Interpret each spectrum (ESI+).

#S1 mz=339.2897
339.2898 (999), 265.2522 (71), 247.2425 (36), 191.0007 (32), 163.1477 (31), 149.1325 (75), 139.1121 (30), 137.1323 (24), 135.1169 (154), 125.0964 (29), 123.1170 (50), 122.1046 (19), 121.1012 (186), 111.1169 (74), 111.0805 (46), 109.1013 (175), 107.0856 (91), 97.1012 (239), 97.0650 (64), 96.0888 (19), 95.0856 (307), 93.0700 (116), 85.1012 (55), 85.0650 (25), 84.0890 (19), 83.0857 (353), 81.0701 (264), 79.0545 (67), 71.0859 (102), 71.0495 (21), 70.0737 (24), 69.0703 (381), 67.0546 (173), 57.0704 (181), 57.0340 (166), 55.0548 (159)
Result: Composition C21H39O3+; not identified further. Likely class: Glycerolipids. (p = 1.00). tR 5.1 min.
Annotated peaks: 339.2898 C21H39O3+ precursor; 265.2522 C18H33O+ (C3H6O2 lost); 247.2425 C18H31+ (C3H8O3 lost); 163.1477 C12H19+; 149.1325 C11H17+; 139.1121 C9H15O+; 137.1323 C10H17+; 135.1169 C10H15+; 125.0964 C8H13O+; 123.1170 C9H15+; 121.1012 C9H13+; 111.1169 C8H15+; 111.0805 C7H11O+; 109.1013 C8H13+; 107.0856 C8H11+; 97.1012 C7H13+; 97.0650 C6H9O+; 95.0856 C7H11+; 93.0700 C7H9+; 85.1012 C6H13+; 85.0650 C5H9O+; 83.0857 C6H11+; 81.0701 C6H9+; 79.0545 C6H7+; 71.0859 C5H11+; 71.0495 C4H7O+; 69.0703 C5H9+; 67.0546 C5H7+; 57.0704 C4H9+; 57.0340 C3H5O+; 55.0548 C4H7+

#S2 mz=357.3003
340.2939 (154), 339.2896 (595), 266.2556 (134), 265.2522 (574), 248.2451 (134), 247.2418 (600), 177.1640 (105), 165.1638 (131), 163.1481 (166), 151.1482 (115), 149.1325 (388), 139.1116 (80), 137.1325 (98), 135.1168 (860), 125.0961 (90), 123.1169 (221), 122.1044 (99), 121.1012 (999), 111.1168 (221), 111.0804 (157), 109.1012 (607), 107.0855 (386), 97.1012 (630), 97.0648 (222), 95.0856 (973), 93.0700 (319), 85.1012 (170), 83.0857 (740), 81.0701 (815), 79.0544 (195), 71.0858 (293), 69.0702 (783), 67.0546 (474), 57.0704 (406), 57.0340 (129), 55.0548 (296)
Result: Lipid MG 18:1 (C21H40O4, [M+H]+); chains and positions are not fixed. (p = 0.97). tR 5.1 min.
Annotated peaks: 339.2896 C21H39O3+ (H2O lost); 265.2522 C18H33O+ (C3H8O3 lost); 247.2418 C18H31+; 177.1640 C13H21+; 165.1638 C12H21+; 163.1481 C12H19+; 151.1482 C11H19+; 149.1325 C11H17+; 139.1116 C9H15O+; 137.1325 C10H17+; 135.1168 C10H15+; 125.0961 C8H13O+; 123.1169 C9H15+; 121.1012 C9H13+; 111.1168 C8H15+; 111.0804 C7H11O+; 109.1012 C8H13+; 107.0855 C8H11+; 97.1012 C7H13+; 97.0648 C6H9O+; 95.0856 C7H11+; 93.0700 C7H9+; 85.1012 C6H13+; 83.0857 C6H11+; 81.0701 C6H9+; 79.0544 C6H7+; 71.0858 C5H11+; 69.0702 C5H9+; 67.0546 C5H7+; 57.0704 C4H9+; 57.0340 C3H5O+; 55.0548 C4H7+

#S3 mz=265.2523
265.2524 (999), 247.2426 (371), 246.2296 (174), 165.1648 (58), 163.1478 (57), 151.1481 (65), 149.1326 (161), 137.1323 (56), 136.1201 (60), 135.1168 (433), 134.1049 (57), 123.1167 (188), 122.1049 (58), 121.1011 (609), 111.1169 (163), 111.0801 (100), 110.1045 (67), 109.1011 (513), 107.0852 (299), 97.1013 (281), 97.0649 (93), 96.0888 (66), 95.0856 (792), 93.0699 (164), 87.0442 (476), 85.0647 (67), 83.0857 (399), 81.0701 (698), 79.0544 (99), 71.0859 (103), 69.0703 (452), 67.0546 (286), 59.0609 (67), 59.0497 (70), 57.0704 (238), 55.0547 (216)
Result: Composition C18H33O+; not identified further. (p = 1.00). tR 5.1 min.
Annotated peaks: 265.2524 C18H33O+ precursor; 247.2426 C18H31+ (H2O lost); 165.1648 C12H21+; 163.1478 C12H19+; 151.1481 C11H19+; 149.1326 C11H17+; 137.1323 C10H17+; 135.1168 C10H15+; 123.1167 C9H15+; 121.1011 C9H13+; 111.1169 C8H15+; 111.0801 C7H11O+; 109.1011 C8H13+; 107.0852 C8H11+; 97.1013 C7H13+; 97.0649 C6H9O+; 95.0856 C7H11+; 93.0699 C7H9+; 85.0647 C5H9O+; 83.0857 C6H11+; 81.0701 C6H9+; 79.0544 C6H7+; 71.0859 C5H11+; 69.0703 C5H9+; 67.0546 C5H7+; 59.0497 C3H7O+; 57.0704 C4H9+; 55.0547 C4H7+

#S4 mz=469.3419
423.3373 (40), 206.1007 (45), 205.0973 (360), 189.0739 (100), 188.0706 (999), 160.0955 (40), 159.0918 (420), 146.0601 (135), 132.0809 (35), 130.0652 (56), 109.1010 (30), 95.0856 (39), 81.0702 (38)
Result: Ion C29H45N2O3+, likely [M+H]+ of C29H44N2O3; structure open. Likely class: Carboxylic acids and derivatives. (p = 0.98). tR 5.1 min.
Annotated peaks: 423.3373 C28H43N2O+ (CH2O2 lost); 205.0973 C11H13N2O2+; 188.0706 C11H10NO2+; 159.0918 C10H11N2+; 146.0601 C9H8NO+; 130.0652 C9H8N+

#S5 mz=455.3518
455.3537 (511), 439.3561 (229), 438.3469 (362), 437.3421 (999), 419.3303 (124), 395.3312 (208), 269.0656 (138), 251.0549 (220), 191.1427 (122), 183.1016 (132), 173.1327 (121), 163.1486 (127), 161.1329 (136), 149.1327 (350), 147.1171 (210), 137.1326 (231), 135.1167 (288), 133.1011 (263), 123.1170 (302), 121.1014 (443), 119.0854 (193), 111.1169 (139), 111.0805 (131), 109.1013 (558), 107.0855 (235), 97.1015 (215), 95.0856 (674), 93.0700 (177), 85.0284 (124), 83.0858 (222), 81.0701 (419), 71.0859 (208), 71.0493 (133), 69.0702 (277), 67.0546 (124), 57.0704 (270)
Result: Composition C30H47O3+; not identified further. (p = 1.00). tR 5.3 min.
Annotated peaks: 455.3537 C30H47O3+ precursor; 437.3421 C30H45O2+ (H2O lost); 419.3303 C30H43O+ (2 H2O lost); 395.3312 C28H43O+ (C2H4O2 lost); 191.1427 C13H19O+; 183.1016 C10H15O3+; 173.1327 C13H17+; 163.1486 C12H19+; 161.1329 C12H17+; 149.1327 C11H17+; 147.1171 C11H15+; 137.1326 C10H17+; 135.1167 C10H15+; 133.1011 C10H13+; 123.1170 C9H15+; 121.1014 C9H13+; 119.0854 C9H11+; 111.1169 C8H15+; 111.0805 C7H11O+; 109.1013 C8H13+; 107.0855 C8H11+; 97.1015 C7H13+; 95.0856 C7H11+; 93.0700 C7H9+; 85.0284 C4H5O2+; 83.0858 C6H11+; 81.0701 C6H9+; 71.0859 C5H11+; 71.0493 C4H7O+; 69.0702 C5H9+; 67.0546 C5H7+; 57.0704 C4H9+

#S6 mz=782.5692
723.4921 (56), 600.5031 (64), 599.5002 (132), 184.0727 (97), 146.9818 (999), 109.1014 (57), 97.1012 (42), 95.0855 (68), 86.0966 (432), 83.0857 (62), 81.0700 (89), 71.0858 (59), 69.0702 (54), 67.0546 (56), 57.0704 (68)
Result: Lipid PC 34:1 (C42H82NO8P, [M+Na]+); chains and positions are not fixed. (p = 0.92). tR 5.4 min.
Annotated peaks: 723.4921 C39H73NaO8P+ (C3H9N lost); 146.9818 C2H5NaO4P+; 109.1014 C8H13+; 97.1012 C7H13+; 95.0855 C7H11+; 86.0966 C5H12N+; 83.0857 C6H11+; 81.0700 C6H9+; 71.0858 C5H11+; 69.0702 C5H9+; 67.0546 C5H7+; 57.0704 C4H9+

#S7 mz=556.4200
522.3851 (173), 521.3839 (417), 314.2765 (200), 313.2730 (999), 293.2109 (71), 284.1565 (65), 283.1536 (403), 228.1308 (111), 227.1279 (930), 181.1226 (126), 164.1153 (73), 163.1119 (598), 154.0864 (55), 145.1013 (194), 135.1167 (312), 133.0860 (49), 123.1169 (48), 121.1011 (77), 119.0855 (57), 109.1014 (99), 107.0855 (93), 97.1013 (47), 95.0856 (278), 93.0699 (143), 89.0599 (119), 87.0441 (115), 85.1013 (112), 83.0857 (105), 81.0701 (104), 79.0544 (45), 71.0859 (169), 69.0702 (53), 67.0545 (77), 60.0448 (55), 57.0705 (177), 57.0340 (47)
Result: Ion C31H58NO7+, likely [M+NH4]+ of C31H54O7; structure open. (p = 0.99). tR 5.5 min.
Annotated peaks: 521.3839 C31H53O6+ (H2O + NH3 lost); 313.2730 C19H37O3+; 293.2109 C18H29O3+; 283.1536 C15H23O5+; 227.1279 C12H19O4+; 181.1226 C11H17O2+; 163.1119 C11H15O+; 154.0864 C8H12NO2+; 145.1013 C11H13+; 135.1167 C10H15+; 123.1169 C9H15+; 121.1011 C9H13+; 119.0855 C9H11+; 109.1014 C8H13+; 107.0855 C8H11+; 97.1013 C7H13+; 95.0856 C7H11+; 93.0699 C7H9+; 87.0441 C4H7O2+; 85.1013 C6H13+; 83.0857 C6H11+; 81.0701 C6H9+; 79.0544 C6H7+; 71.0859 C5H11+; 69.0702 C5H9+; 67.0545 C5H7+; 57.0705 C4H9+; 57.0340 C3H5O+

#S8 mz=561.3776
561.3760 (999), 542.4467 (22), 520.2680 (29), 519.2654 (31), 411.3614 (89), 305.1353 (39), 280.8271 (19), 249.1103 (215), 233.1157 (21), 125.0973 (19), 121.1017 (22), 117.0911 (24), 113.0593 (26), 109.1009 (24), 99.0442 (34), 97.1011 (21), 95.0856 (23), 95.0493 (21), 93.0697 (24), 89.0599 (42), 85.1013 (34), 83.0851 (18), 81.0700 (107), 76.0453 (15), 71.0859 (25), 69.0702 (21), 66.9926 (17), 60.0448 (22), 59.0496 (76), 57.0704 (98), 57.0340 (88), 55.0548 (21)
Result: Ion C31H54NaO7+, likely [M+Na]+ of C31H54O7; structure open. This ion alone may not settle the call. (p = 0.91). tR 5.5 min.
Annotated peaks: 561.3760 C31H54NaO7+ precursor; 305.1353 C15H22NaO5+; 249.1103 C12H18NaO4+; 125.0973 C8H13O+; 121.1017 C9H13+; 117.0911 C6H13O2+; 113.0593 C6H9O2+; 109.1009 C8H13+; 99.0442 C5H7O2+; 97.1011 C7H13+; 95.0856 C7H11+; 95.0493 C6H7O+; 93.0697 C7H9+; 85.1013 C6H13+; 83.0851 C6H11+; 81.0700 C6H9+; 71.0859 C5H11+; 69.0702 C5H9+; 59.0496 C3H7O+; 57.0704 C4H9+; 57.0340 C3H5O+; 55.0548 C4H7+

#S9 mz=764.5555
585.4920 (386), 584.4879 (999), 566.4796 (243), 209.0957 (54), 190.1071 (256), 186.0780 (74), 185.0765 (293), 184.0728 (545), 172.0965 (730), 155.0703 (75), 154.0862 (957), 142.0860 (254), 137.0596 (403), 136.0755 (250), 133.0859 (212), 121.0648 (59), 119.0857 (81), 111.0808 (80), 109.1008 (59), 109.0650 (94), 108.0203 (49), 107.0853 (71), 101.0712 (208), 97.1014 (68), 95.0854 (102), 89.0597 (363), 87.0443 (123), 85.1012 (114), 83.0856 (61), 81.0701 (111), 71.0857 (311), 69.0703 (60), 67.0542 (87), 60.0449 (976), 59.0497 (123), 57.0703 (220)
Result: Lipid: PC O-36:6 (C44H78NO7P, [M+H]+). Sum composition; the individual chains are not resolved. tR 5.6 min.
Annotated peaks: 209.0957 C15H13O+; 190.1071 C8H16NO4+; 184.0728 C5H15NO4P+; 172.0965 C8H14NO3+; 155.0703 C8H11O3+; 154.0862 C8H12NO2+; 142.0860 C7H12NO2+; 137.0596 C8H9O2+; 136.0755 C8H10NO+; 121.0648 C8H9O+; 119.0857 C9H11+; 111.0808 C7H11O+; 109.1008 C8H13+; 109.0650 C7H9O+; 107.0853 C8H11+; 97.1014 C7H13+; 95.0854 C7H11+; 87.0443 C4H7O2+; 85.1012 C6H13+; 83.0856 C6H11+; 81.0701 C6H9+; 71.0857 C5H11+; 69.0703 C5H9+; 67.0542 C5H7+; 60.0449 C2H6NO+; 59.0497 C3H7O+; 57.0703 C4H9+

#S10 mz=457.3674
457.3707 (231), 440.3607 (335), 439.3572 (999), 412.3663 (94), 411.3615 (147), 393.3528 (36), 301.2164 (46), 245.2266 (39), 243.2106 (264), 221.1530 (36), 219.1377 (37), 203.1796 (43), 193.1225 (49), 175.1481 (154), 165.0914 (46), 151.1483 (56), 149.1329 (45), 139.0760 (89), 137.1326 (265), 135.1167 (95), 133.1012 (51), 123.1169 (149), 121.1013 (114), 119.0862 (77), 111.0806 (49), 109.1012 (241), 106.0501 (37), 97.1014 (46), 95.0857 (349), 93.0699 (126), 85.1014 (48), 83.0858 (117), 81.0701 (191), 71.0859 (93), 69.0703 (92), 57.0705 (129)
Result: Ion C30H49O3+, likely [M+H]+ of C30H48O3; structure open. (p = 0.95). tR 5.6 min.
Annotated peaks: 457.3707 C30H49O3+ precursor; 439.3572 C30H47O2+ (H2O lost); 411.3615 C29H47O+ (CH2O2 lost); 301.2164 C20H29O2+; 243.2106 C18H27+; 203.1796 C15H23+; 193.1225 C12H17O2+; 175.1481 C13H19+; 165.0914 C10H13O2+; 151.1483 C11H19+; 149.1329 C11H17+; 139.0760 C8H11O2+; 137.1326 C10H17+; 135.1167 C10H15+; 133.1012 C10H13+; 123.1169 C9H15+; 121.1013 C9H13+; 119.0862 C9H11+; 111.0806 C7H11O+; 109.1012 C8H13+; 97.1014 C7H13+; 95.0857 C7H11+; 93.0699 C7H9+; 85.1014 C6H13+; 83.0858 C6H11+; 81.0701 C6H9+; 71.0859 C5H11+; 69.0703 C5H9+; 57.0705 C4H9+

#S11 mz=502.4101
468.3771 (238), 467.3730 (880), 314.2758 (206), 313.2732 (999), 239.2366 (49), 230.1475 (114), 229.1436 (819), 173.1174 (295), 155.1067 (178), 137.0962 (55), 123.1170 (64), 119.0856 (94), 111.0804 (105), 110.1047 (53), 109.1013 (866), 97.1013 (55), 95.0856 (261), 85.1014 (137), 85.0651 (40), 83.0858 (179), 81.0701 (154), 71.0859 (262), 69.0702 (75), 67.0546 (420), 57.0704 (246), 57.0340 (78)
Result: Tentative composition C28H56NO6+. tR 5.6 min.
Annotated peaks: 467.3730 C28H51O5+ (H2O + NH3 lost); 313.2732 C19H37O3+; 239.2366 C16H31O+; 229.1436 C12H21O4+; 173.1174 C9H17O3+; 155.1067 C9H15O2+; 137.0962 C9H13O+; 123.1170 C9H15+; 119.0856 C9H11+; 111.0804 C7H11O+; 109.1013 C8H13+; 97.1013 C7H13+; 95.0856 C7H11+; 85.1014 C6H13+; 83.0858 C6H11+; 81.0701 C6H9+; 71.0859 C5H11+; 69.0702 C5H9+; 67.0546 C5H7+; 57.0704 C4H9+; 57.0340 C3H5O+

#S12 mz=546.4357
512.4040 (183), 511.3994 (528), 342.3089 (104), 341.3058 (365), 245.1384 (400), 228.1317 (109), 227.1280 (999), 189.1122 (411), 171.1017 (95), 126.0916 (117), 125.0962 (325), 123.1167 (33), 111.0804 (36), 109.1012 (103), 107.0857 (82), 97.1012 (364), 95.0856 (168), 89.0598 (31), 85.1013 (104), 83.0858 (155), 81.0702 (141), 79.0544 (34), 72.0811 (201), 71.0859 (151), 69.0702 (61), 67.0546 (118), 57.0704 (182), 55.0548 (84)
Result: Composition C30H60NO7+; not identified further. (p = 0.99). tR 5.6 min.
Annotated peaks: 511.3994 C30H55O6+ (H2O + NH3 lost); 341.3058 C21H41O3+; 245.1384 C12H21O5+; 227.1280 C12H19O4+; 189.1122 C9H17O4+; 171.1017 C9H15O3+; 125.0962 C8H13O+; 109.1012 C8H13+; 107.0857 C8H11+; 97.1012 C7H13+; 95.0856 C7H11+; 85.1013 C6H13+; 83.0858 C6H11+; 81.0702 C6H9+; 71.0859 C5H11+; 69.0702 C5H9+; 67.0546 C5H7+; 57.0704 C4H9+; 55.0548 C4H7+

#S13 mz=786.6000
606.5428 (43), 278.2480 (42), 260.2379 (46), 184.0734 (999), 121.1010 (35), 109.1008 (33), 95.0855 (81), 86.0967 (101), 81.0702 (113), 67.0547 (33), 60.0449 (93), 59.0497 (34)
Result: Level 3: PC 36:2 | C44H84NO8P | [M+H]+. tR 5.8 min.
Annotated peaks: 606.5428 C38H72NO4+; 278.2480 C18H32NO+; 260.2379 C18H30N+; 184.0734 C5H15NO4P+; 95.0855 C7H11+; 86.0967 C5H12N+; 81.0702 C6H9+; 60.0449 C2H6NO+

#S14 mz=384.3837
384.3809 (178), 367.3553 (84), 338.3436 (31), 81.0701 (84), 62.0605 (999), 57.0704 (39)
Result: Fragments are those of a N-acylethanolamine. Mass fits NAE 22:0, C24H49NO2, as [M+H]+. The spectrum gives chain length, not branching or attachment site. tR 5.9 min.
Annotated peaks: 384.3809 C24H50NO2+ precursor; 367.3553 C24H47O2+ (NH3 lost); 81.0701 C6H9+; 62.0605 C2H8NO+

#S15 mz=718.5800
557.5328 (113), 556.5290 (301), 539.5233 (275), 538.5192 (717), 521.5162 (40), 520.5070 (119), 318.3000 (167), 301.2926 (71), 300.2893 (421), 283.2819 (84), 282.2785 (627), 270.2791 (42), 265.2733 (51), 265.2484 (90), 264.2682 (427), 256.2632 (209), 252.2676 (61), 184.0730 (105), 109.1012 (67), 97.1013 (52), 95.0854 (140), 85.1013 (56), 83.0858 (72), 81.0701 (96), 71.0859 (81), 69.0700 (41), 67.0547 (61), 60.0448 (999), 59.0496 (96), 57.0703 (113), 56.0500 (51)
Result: Ion C40H80NO9+, likely [M+H]+ of C40H79NO9; structure open. (p = 0.98). tR 6.0 min.
Annotated peaks: 556.5290 C34H70NO4+; 538.5192 C34H68NO3+; 520.5070 C34H66NO2+; 318.3000 C18H40NO3+; 300.2893 C18H38NO2+; 282.2785 C18H36NO+; 270.2791 C17H36NO+; 264.2682 C18H34N+; 256.2632 C16H34NO+; 252.2676 C17H34N+; 184.0730 C9H12O4+•; 109.1012 C8H13+; 97.1013 C7H13+; 95.0854 C7H11+; 85.1013 C6H13+; 83.0858 C6H11+; 81.0701 C6H9+; 71.0859 C5H11+; 69.0700 C5H9+; 67.0547 C5H7+; 60.0448 C2H6NO+; 59.0496 C3H7O+; 57.0703 C4H9+; 56.0500 C3H6N+

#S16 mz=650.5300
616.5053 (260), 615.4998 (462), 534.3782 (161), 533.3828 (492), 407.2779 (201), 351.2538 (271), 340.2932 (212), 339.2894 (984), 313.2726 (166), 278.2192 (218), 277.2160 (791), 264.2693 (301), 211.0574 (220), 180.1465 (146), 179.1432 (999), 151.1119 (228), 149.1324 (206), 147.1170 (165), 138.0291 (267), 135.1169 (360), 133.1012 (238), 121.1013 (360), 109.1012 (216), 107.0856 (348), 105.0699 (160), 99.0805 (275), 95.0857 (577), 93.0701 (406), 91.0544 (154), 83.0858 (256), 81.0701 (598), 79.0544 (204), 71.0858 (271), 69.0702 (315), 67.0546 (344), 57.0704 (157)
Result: Composition C39H72NO6+; not identified further. Likely class: Glycerolipids. (p = 1.00). tR 6.3 min.
Annotated peaks: 616.5053 C39H68O5+•; 615.4998 C39H67O5+ (H2O + NH3 lost); 407.2779 C24H39O5+; 351.2538 C21H35O4+; 339.2894 C21H39O3+; 313.2726 C19H37O3+; 277.2160 C18H29O2+; 264.2693 C18H34N+; 179.1432 C12H19O+; 151.1119 C10H15O+; 149.1324 C11H17+; 147.1170 C11H15+; 135.1169 C10H15+; 133.1012 C10H13+; 121.1013 C9H13+; 109.1012 C8H13+; 107.0856 C8H11+; 105.0699 C8H9+; 99.0805 C6H11O+; 95.0857 C7H11+; 93.0701 C7H9+; 91.0544 C7H7+; 83.0858 C6H11+; 81.0701 C6H9+; 79.0544 C6H7+; 71.0858 C5H11+; 69.0702 C5H9+; 67.0546 C5H7+; 57.0704 C4H9+

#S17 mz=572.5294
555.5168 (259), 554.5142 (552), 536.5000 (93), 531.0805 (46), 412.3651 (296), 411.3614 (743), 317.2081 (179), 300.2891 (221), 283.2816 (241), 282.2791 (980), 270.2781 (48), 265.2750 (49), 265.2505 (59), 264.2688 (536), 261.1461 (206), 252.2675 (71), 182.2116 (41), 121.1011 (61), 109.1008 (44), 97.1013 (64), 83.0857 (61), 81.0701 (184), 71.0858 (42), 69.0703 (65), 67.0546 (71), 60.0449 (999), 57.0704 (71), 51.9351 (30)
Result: Ion C34H70NO5+, likely [M+H]+ of C34H69NO5; structure open. (p = 0.95). tR 6.4 min.
Annotated peaks: 554.5142 C34H68NO4+ (H2O lost); 300.2891 C18H38NO2+; 282.2791 C18H36NO+; 270.2781 C17H36NO+; 264.2688 C18H34N+; 252.2675 C17H34N+; 121.1011 C9H13+; 109.1008 C8H13+; 97.1013 C7H13+; 83.0857 C6H11+; 81.0701 C6H9+; 71.0858 C5H11+; 69.0703 C5H9+; 67.0546 C5H7+; 60.0449 C2H6NO+; 57.0704 C4H9+

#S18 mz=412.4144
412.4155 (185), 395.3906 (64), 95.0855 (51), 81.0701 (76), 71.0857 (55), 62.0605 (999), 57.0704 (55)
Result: [M+H]+ of NAE 24:0, C26H53NO2 (rule-based lipid annotation). The spectrum gives chain length, not branching or attachment site. tR 6.4 min.
Annotated peaks: 412.4155 C26H54NO2+ precursor; 395.3906 C26H51O2+ (NH3 lost); 95.0855 C7H11+; 81.0701 C6H9+; 71.0857 C5H11+; 62.0605 C2H8NO+; 57.0704 C4H9+

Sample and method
Organism: Homo sapiens
MS platform: Q Exactive
Study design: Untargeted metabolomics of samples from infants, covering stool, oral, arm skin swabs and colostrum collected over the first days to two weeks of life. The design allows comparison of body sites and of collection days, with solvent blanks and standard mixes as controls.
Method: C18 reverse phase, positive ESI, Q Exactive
Material: feces
Extract: ethanol-water (9:1)
Time: day 5
Keywords: SEED, untargeted metabolomics, fecal
